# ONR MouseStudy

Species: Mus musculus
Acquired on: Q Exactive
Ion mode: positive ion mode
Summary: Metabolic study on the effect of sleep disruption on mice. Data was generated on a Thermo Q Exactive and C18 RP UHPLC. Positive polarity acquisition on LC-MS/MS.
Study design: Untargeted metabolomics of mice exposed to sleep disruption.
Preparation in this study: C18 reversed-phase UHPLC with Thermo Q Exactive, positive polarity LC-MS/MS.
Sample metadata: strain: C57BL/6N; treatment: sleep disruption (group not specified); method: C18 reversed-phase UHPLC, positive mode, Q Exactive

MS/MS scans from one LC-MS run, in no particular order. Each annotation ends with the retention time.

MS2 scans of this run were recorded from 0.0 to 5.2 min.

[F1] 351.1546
351.1541 : 75 "C17H23N2O6+ precursor"
319.1284 : 58 "C16H19N2O5+ (CH4O lost)"
291.1334 : 100 "C15H19N2O4+ (C2H4O2 lost)"
274.1056 : 28 "C15H16NO4+ (C2H7NO2 lost)"
194.0811 : 28 "C10H12NO3+"
166.0862 : 41 "C9H12NO2+"
152.0708 : 38 "C8H10NO2+"
140.0705 : 77 "C7H10NO2+"
86.0965 : 49 "C5H12N+"
84.0809 : 55 "C5H10N+"
[F2] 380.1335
380.1357 : 37 "C18H22NO8+ precursor"
362.1224 : 26 "C18H20NO7+ (H2O lost)"
345.1074 : 13
254.1029 : 50 "C12H16NO5+"
236.0918 : 100 "C12H14NO4+"
140.0701 : 15 "C7H10NO2+"
116.0706 : 37 "C5H10NO2+"
95.0491 : 13 "C6H7O+"
84.0809 : 56 "C5H10N+"
70.0655 : 34 "C4H8N+"
[F3] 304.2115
304.2121 : 55 "C15H30NO5+ precursor"
180.1019 : 60
164.0706 : 17 "C9H10NO2+"
146.0270 : 100
145.0495 : 12 "C6H9O4+"
124.0756 : 16 "C7H10NO+"
100.0214 : 18
85.0285 : 92 "C4H5O2+"
84.0809 : 14 "C5H10N+"
81.0702 : 11 "C6H9+"
[F4] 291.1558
245.1494 : 24 "C11H21N2O4+ (CH2O2 lost)"
244.1183 : 24 "C11H18NO5+ (CH5NO lost)"
244.0963 : 19
180.1016 : 17 "C10H14NO2+"
132.0656 : 100 "C5H10NO3+"
130.0862 : 17 "C6H12NO2+"
86.0965 : 25 "C5H12N+"
86.0603 : 44 "C4H8NO+"
84.0809 : 34 "C5H10N+"
70.0655 : 28 "C4H8N+"
[F5] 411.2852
411.2839 : 36 "C22H39N2O5+ precursor"
393.2750 : 53 "C22H37N2O4+ (H2O lost)"
393.2252 : 19
375.2635 : 32 "C22H35N2O3+ (2 H2O lost)"
120.0807 : 35 "C8H10N+"
110.0713 : 18
87.0917 : 40 "C4H11N2+"
84.0810 : 21 "C5H10N+"
72.0811 : 46 "C4H10N+"
70.0655 : 100 "C4H8N+"
[F6] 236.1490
173.1173 : 100 "C9H17O3+ (CH5NO2 lost)"
155.1067 : 34 "C9H15O2+ (CH7NO3 lost)"
149.0600 : 13
119.0857 : 12 "C9H11+"
109.1013 : 30 "C8H13+"
107.0857 : 12 "C8H11+"
93.0700 : 13 "C7H9+"
84.0809 : 21
69.0703 : 12 "C5H9+"
67.0546 : 13 "C5H7+"
[F7] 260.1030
207.1369 : 6
188.0706 : 100 "C11H10NO2+ (C2H4N2O lost)"
170.0600 : 54 "C11H8NO+ (C2H6N2O2 lost)"
161.1325 : 5
145.0760 : 26 "C9H9N2+"
142.0652 : 5 "C10H8N+"
141.0658 : 4
86.0965 : 4
84.0809 : 6 "C5H10N+"
74.0240 : 6 "C2H4NO2+"
[F8] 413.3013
413.3012 : 52 "C22H41N2O5+ precursor"
395.2912 : 81 "C22H39N2O4+ (H2O lost)"
377.2805 : 40 "C22H37N2O3+ (2 H2O lost)"
120.0808 : 44 "C8H10N+"
116.0703 : 20 "C5H10NO2+"
86.0965 : 31 "C5H12N+"
85.0285 : 20 "C4H5O2+"
84.0809 : 32 "C5H10N+"
72.0811 : 100 "C4H10N+"
70.0654 : 68 "C4H8N+"
[F9] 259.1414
259.1414 : 100 "C13H20N2NaO2+ precursor"
132.1018 : 6 "C6H14NO2+"
130.0864 : 20 "C6H12NO2+"
123.1167 : 6 "C9H15+"
116.0704 : 9 "C5H10NO2+"
86.0965 : 16 "C5H12N+"
84.0809 : 35 "C5H10N+"
72.0809 : 6 "C4H10N+"
70.0655 : 10 "C4H8N+"
58.0656 : 20 "C3H8N+"
[F10] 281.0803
263.1062 : 29
263.0700 : 15 "C17H11O3+ (H2O lost)"
239.1066 : 12
237.0909 : 18 "C16H13O2+ (CO2 lost)"
219.0806 : 14 "C16H11O+ (CH2O3 lost)"
187.0753 : 34
161.0597 : 25 "C10H9O2+"
145.0648 : 19 "C10H9O+"
133.0647 : 35 "C9H9O+"
107.0491 : 100 "C7H7O+"
[F11] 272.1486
272.1474 : 7 "C13H22NO5+ precursor"
254.1382 : 17 "C13H20NO4+ (H2O lost)"
180.1102 : 14
179.1066 : 100 "C11H15O2+ (C2H7NO3 lost)"
152.1152 : 11
151.1118 : 96 "C10H15O+"
133.1012 : 15
123.1168 : 11 "C9H15+"
107.0854 : 15 "C8H11+"
81.0700 : 9 "C6H9+"
[F12] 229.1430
211.1329 : 39 "C12H19O3+ (H2O lost)"
193.1223 : 40 "C12H17O2+ (2 H2O lost)"
175.1116 : 14 "C12H15O+ (3 H2O lost)"
155.0703 : 24 "C8H11O3+ (C4H10O lost)"
151.1118 : 75 "C10H15O+ (C2H6O3 lost)"
147.1168 : 24 "C11H15+ (CH6O4 lost)"
134.1045 : 13
133.1012 : 100
99.0805 : 28 "C6H11O+"
81.0700 : 11 "C6H9+"
[F13] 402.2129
402.2123 : 42 "C19H32NO8+ precursor"
203.1105 : 12
202.1073 : 100 "C9H16NO4+"
145.0497 : 18 "C6H9O4+"
123.1170 : 29 "C9H15+"
116.0704 : 10 "C5H10NO2+"
86.0965 : 19 "C5H12N+"
84.0809 : 25 "C5H10N+"
72.0811 : 14 "C4H10N+"
70.0655 : 24 "C4H8N+"
[F14] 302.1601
302.1590 : 78 "C14H24NO6+ precursor"
243.0859 : 20 "C11H15O6+ (C3H9N lost)"
197.0807 : 51 "C10H13O4+"
167.0339 : 27
86.0965 : 42 "C5H12N+"
85.0285 : 100 "C4H5O2+"
84.0809 : 28 "C5H10N+"
72.0811 : 23 "C4H10N+"
70.0655 : 22 "C4H8N+"
60.0813 : 21 "C3H10N+"
[F15] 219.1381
219.1382 : 100 "C14H19O2+ precursor"
203.1099 : 90
187.0516 : 77
178.0463 : 63
177.0911 : 66 "C11H13O2+ (C3H6 lost)"
173.1486 : 41
143.1068 : 28 "C8H15O2+ (C6H4 lost)"
125.0961 : 91 "C8H13O+ (C6H6O lost)"
107.0492 : 23 "C7H7O+"
97.1012 : 63 "C7H13+"
[F16] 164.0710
164.0705 : 38 "C9H10NO2+ precursor"
147.0440 : 15 "C9H7O2+ (NH3 lost)"
141.9782 : 7
139.9820 : 37
137.0790 : 9
136.0756 : 100 "C8H10NO+ (CO lost)"
116.9661 : 17
93.0698 : 5 "C7H9+ (C2HNO2 lost)"
83.0602 : 6
80.9452 : 7

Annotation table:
F1 (351.1546): Tentative composition C17H23N2O6+. RT = 1.9 min
F2 (380.1335): Formula only (level 4): ion C18H22NO8+; adduct uncertain. RT = 0.9 min
F3 (304.2115): Lipid: CAR 8:0;O (C15H29NO5, [M+H]+). The places of the oxygens and of any double bond are not determined. RT = 2.4 min
F4 (291.1558): Likely formula C12H22N2O6 ([M+H]+, ion C12H23N2O6+). Likely class: Carboxylic acids and derivatives. RT = 1.1 min
F5 (411.2852): Likely formula C22H38N2O5 ([M+H]+, ion C22H39N2O5+). RT = 2.8 min
F6 (236.1490): The ion is C10H22NO5+. RT = 2.5 min
F7 (260.1030): The ion is C13H14N3O3+. Likely class: Carboxylic acids and derivatives. Estimated probability 0.94. RT = 1.5 min
F8 (413.3013): Likely formula C22H40N2O5 ([M+H]+, ion C22H41N2O5+). RT = 2.8 min.
Chance of each structure for C22H40N2O5 [M+H]+: CCCCCC(O)C=CC1OC(O)CC(O)C1CC=CCC(=O)NCCCCN (in silico): 0.09; CCCCCC(O)C=CC1C(O)CC(O)C1CC(=O)CCC(=O)NCCCCN (in silico): 0.05; other: 0.86
F9 (259.1414): Likely formula C13H20N2O2 ([M+Na]+, ion C13H20N2NaO2+). Another ion of the same compound would help confirm this. Estimated probability 0.91. RT = 0.9 min
F10 (281.0803): The ion is C17H13O4+. RT = 2.7 min
F11 (272.1486): Likely formula C13H21NO5 ([M+H]+, ion C13H22NO5+). Likely class: Carboxylic acids and derivatives. Estimated probability 0.87. RT = 2.8 min
F12 (229.1430): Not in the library, but it fragments like 12-hydroxyjasmonic acid (O=C(O)CC1CCC(=O)C1CC=CCCO) offset by +2.0157 = +H2. Likely C12H20O4, observed as [M+H]+. Treat the relationship as a lead only. RT = 2.3 min
F13 (402.2129): Likely formula C19H31NO8 ([M+H]+, ion C19H32NO8+). Likely class: Carboxylic acids and derivatives. Estimated probability 0.93. RT = 1.7 min.
Chance of each structure for C19H31NO8 [M+H]+: CC1(C)CC(OC(=O)CCC(=O)O)CC(C)(C)N1CCOC(=O)CCC(=O)O (in silico): 0.22; other: 0.78
F14 (302.1601): Lipid: CAR 7:2;O2 (C14H23NO6, [M+H]+). RT = 0.9 min
F15 (219.1381): The ion is C14H19O2+. Estimated probability 0.91. RT = 2.8 min
F16 (164.0710): The ion is C9H10NO2+. Estimated probability 1.00. RT = 2.7 min.
Chance of each structure for C9H11NO3 [M+H-H2O]+: Tyrosine, NC(Cc1ccc(O)cc1)C(=O)O: 0.15; other: 0.85
